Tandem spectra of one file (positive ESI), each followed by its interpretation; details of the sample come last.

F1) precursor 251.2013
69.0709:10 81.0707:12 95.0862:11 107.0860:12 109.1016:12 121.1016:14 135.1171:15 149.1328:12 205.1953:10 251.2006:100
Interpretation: C16H27O2+; most likely C16H26O2 as [M+H]+. No structure assigned. It comes off at 66.3 min.
Fragment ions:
  69.0709 = C5H9+ loss of C11H18O2
  81.0707 = C6H9+ loss of C10H18O2
  95.0862 = C7H11+ loss of C9H16O2
  107.0860 = C8H11+ loss of C8H16O2
  109.1016 = C8H13+ loss of C8H14O2
  121.1016 = C9H13+ loss of C7H14O2
  135.1171 = C10H15+ loss of C6H12O2
  149.1328 = C11H17+ loss of C5H10O2
  205.1953 = C15H25+ loss of CH2O2
  251.2006 = C16H27O2+ (precursor)

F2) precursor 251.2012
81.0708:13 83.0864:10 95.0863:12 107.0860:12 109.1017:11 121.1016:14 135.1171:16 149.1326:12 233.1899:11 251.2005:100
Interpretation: C16H27O2+; most likely C16H26O2 as [M+H]+. No structure assigned. It comes off at 66.3 min.
Fragment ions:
  81.0708 = C6H9+ loss of C10H18O2
  83.0864 = C6H11+ loss of C10H16O2
  95.0863 = C7H11+ loss of C9H16O2
  107.0860 = C8H11+ loss of C8H16O2
  109.1017 = C8H13+ loss of C8H14O2
  121.1016 = C9H13+ loss of C7H14O2
  135.1171 = C10H15+ loss of C6H12O2
  149.1326 = C11H17+ loss of C5H10O2
  251.2005 = C16H27O2+ (precursor)

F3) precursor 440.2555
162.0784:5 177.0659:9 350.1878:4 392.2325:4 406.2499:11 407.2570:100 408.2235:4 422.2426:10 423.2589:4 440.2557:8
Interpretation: Not annotated. It comes off at 66.3 min.

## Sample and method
Organism: Streptomyces coelicolor
Instrument: Diones UltiMate 3000
Study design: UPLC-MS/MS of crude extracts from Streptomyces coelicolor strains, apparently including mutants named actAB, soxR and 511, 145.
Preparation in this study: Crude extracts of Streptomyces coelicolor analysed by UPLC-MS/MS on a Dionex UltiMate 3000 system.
Data set: Streptomyces data August 2019
Keywords: Streptomyces
Repository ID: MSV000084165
